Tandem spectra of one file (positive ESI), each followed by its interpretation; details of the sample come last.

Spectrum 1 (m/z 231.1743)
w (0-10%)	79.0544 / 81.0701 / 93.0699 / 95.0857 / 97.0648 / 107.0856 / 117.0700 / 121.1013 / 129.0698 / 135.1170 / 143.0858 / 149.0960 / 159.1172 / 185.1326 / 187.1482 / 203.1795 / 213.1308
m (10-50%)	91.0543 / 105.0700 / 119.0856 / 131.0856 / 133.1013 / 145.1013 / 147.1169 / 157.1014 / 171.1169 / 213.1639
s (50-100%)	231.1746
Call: Ion formula C16H23O+; adduct and structure open. Estimated probability 1.00. It comes off at 9.3 min.

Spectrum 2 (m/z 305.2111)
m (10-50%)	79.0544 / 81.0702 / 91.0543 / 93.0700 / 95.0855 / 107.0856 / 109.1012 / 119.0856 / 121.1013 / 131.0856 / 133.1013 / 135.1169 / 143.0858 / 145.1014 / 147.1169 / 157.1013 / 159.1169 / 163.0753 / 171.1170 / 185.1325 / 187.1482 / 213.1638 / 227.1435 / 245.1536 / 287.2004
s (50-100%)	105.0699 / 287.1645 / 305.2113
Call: Main product ions: 105.0699 C8H9+, 91.0543 C7H7+. Ion formula C19H29O3+; adduct and structure open. Estimated probability 0.99. It comes off at 9.3 min.

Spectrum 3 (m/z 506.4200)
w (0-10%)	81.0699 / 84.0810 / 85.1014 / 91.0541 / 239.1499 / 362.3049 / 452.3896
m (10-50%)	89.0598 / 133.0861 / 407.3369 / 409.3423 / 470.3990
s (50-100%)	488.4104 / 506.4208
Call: Ion formula C31H56NO4+; adduct and structure open. Estimated probability 0.90. It comes off at 9.3 min.

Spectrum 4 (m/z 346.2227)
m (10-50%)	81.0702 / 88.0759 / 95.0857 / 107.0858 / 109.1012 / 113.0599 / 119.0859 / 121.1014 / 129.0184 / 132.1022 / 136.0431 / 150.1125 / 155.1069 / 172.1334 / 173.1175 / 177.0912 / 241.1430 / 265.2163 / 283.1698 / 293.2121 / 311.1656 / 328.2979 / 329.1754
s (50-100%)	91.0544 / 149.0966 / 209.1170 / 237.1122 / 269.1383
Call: Assigned ions: 269.1383 C14H21O5+, 177.0912 C11H13O2+, 150.1125 C6H16NO3+, 149.0966 C10H13O+, 121.1014 C9H13+, 91.0544 C7H7+. Ion formula C17H32NO6+; adduct and structure open. Estimated probability 0.97. It comes off at 9.4 min.

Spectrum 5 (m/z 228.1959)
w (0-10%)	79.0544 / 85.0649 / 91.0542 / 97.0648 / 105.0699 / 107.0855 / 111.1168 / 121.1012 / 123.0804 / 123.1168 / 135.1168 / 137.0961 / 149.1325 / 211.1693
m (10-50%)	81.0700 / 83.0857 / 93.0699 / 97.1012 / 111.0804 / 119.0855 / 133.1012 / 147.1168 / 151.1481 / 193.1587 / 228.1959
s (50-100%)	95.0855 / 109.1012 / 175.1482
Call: Assigned ions: 193.1587 C13H21O+, 175.1482 C13H19+, 109.1012 C8H13+, 95.0855 C7H11+, 83.0857 C6H11+, 81.0700 C6H9+. Ion formula C13H26NO2+; adduct and structure open. Estimated probability 1.00. It comes off at 9.4 min.

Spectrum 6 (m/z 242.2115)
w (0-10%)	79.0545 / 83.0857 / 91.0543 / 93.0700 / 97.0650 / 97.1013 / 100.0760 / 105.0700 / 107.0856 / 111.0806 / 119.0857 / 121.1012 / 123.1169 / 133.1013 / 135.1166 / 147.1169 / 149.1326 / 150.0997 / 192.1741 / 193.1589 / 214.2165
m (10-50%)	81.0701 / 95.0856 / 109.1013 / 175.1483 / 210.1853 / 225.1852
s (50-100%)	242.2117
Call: Ion formula C14H28NO2+; adduct and structure open. Estimated probability 1.00. It comes off at 9.4 min.

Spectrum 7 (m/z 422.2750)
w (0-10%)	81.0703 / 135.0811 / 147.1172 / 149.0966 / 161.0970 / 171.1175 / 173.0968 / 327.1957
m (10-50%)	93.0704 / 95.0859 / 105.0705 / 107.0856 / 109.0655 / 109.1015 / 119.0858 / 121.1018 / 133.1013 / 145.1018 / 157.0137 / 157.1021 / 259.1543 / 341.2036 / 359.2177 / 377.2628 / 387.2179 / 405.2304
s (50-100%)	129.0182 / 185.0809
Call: Fragment formulas: 259.1543 C13H23O5+, 185.0809 C9H13O4+, 129.0182 C5H5O4+. C20H40NO8+; most likely C20H36O8 as [M+NH4]+. No structure assigned. Estimated probability 0.96. It comes off at 9.5 min.

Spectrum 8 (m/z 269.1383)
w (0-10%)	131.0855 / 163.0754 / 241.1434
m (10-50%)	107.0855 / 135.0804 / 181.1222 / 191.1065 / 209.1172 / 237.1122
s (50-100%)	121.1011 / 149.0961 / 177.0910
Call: Fragments: 177.0910 C11H13O2+, 149.0961 C10H13O+. Ion formula C14H21O5+; adduct and structure open. Estimated probability 1.00. It comes off at 9.5 min.

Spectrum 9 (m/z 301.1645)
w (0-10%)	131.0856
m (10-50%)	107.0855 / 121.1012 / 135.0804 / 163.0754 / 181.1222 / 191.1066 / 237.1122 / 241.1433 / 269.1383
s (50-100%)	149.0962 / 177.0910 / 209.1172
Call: C15H25O6+; most likely C15H24O6 as [M+H]+. No structure assigned. Estimated probability 0.97. It comes off at 9.6 min.

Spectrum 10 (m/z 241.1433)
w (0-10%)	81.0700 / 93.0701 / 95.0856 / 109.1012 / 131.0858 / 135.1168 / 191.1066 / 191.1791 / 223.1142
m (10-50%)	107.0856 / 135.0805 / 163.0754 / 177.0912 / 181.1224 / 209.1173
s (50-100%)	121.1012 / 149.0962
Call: Peaks explained: 149.0962 C10H13O+, 121.1012 C9H13+, 107.0856 C8H11+. C13H21O4+; most likely C13H20O4 as [M+H]+. No structure assigned. Estimated probability 0.94. It comes off at 9.6 min.

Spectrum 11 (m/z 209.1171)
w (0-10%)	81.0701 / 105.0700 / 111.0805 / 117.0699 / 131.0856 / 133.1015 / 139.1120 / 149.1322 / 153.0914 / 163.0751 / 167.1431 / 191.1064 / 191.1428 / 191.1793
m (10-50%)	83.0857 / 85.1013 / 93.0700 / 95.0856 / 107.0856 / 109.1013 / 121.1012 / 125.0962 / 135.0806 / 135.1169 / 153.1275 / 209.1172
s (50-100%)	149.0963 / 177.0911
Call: Ion formula C12H17O3+; adduct and structure open. Estimated probability 1.00. It comes off at 9.6 min.

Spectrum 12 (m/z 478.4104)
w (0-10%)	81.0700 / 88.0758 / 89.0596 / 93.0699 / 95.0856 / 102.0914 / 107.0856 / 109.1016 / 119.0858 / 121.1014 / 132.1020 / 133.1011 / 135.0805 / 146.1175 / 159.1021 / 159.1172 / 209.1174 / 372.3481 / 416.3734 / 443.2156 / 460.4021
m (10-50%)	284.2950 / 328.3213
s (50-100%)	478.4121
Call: C26H56NO6+; most likely C26H55NO6 as [M+H]+. No structure assigned. Estimated probability 0.81. It comes off at 9.6 min.
Structure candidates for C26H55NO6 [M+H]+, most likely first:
  0.05 CCCCCCCCCCCCCCN(CCOCCO)CCOCCOCCOCCO (in silico)
  0.05 CCCCCCCCCCCCCCN(CCOCCOCCO)CCOCCOCCO (in silico)
  0.90 not listed

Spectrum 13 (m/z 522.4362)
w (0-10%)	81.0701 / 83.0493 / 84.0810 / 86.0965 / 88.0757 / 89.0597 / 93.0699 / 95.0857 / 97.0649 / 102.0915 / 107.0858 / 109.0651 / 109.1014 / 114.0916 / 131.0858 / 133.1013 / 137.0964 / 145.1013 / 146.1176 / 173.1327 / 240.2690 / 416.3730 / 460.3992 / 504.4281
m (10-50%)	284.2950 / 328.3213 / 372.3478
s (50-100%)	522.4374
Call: Best ion formula, uncertain: C28H60NO7+. Estimated probability 0.54. It comes off at 9.6 min.
Structure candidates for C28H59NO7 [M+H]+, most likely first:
  0.09 CCCCCCCCCCCCCCN(CCOCCOCCO)CCOCCOCCOCCO (in silico)
  0.04 CCCCCCCCCCCCCCN(CCOCCO)CCOCCOCCOCCOCCO (in silico)
  0.87 not listed

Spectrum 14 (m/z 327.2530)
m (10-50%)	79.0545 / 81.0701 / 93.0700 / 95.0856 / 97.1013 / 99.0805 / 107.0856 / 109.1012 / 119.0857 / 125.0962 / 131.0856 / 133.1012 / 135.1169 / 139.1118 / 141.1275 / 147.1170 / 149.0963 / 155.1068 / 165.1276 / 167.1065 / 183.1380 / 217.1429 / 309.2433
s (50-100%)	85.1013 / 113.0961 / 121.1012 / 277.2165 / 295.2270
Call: C19H35O4+; most likely C19H34O4 as [M+H]+. No structure assigned. Class: Fatty Acyls. Estimated probability 0.95. It comes off at 9.7 min.

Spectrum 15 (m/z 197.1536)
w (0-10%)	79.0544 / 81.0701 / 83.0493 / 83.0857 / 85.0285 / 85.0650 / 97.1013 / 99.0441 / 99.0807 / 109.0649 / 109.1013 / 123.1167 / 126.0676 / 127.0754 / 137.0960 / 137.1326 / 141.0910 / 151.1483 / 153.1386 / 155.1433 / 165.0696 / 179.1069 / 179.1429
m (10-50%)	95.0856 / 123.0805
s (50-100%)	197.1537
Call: Ion formula C12H21O2+; adduct and structure open. Estimated probability 1.00. It comes off at 9.7 min.

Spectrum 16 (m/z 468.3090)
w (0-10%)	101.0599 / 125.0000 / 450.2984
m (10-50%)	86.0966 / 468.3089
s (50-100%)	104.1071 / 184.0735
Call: Assigned ions: 184.0735 C5H15NO4P+, 104.1071 C5H14NO+. Lipid: LPC 14:0 (C22H46NO7P, [M+H]+). The spectrum gives chain length, not branching or attachment site. It comes off at 9.8 min.

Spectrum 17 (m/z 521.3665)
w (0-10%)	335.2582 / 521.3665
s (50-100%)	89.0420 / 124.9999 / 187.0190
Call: Unknown. It comes off at 9.8 min.

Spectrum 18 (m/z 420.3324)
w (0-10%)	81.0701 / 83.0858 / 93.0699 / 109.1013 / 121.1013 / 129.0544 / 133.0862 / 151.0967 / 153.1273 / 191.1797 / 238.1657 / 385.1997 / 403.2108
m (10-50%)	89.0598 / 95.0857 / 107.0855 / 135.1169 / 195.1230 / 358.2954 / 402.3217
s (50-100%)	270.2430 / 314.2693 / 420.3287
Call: Not annotated. It comes off at 9.8 min.

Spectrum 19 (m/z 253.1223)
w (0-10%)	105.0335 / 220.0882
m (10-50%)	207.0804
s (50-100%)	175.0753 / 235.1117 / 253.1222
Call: Assigned ions: 235.1117 C17H15O+, 175.0753 C11H11O2+. C17H17O2+; most likely C17H16O2 as [M+H]+. No structure assigned. Estimated probability 0.99. It comes off at 9.9 min.

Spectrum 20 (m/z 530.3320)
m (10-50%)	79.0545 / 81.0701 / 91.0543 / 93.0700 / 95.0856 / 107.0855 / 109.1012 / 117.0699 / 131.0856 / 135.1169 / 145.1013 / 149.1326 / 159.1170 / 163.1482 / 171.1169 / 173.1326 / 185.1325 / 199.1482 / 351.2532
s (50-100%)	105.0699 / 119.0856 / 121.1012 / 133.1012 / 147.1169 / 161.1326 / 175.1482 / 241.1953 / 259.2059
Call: C27H48NO9+; most likely C27H44O9 as [M+NH4]+. No structure assigned. Estimated probability 0.97. It comes off at 9.9 min.

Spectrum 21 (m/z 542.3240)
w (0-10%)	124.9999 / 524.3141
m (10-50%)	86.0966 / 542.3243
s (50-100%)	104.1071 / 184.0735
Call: Assigned ions: 524.3141 C28H47NO6P+, 184.0735 C5H15NO4P+, 124.9999 C2H6O4P+, 104.1071 C5H14NO+, 86.0966 C5H12N+. Lipid: LPC 20:5 (C28H48NO7P, [M+H]+). It comes off at 9.9 min.

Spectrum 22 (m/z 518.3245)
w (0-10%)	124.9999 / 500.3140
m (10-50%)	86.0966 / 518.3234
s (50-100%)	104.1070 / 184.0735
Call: [M+H]+ of LPC 18:3, C26H48NO7P (rule-based lipid annotation). It comes off at 9.9 min.

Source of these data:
Source given for the study: environmental samples
MS platform: Q Exactive
Study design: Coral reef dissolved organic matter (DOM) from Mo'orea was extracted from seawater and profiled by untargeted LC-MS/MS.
Setting: coral reef, Mo'orea
Method: Q Exactive LC-MS/MS, PPL extract
Material: seawater DOM (PPL extract)
Dataset: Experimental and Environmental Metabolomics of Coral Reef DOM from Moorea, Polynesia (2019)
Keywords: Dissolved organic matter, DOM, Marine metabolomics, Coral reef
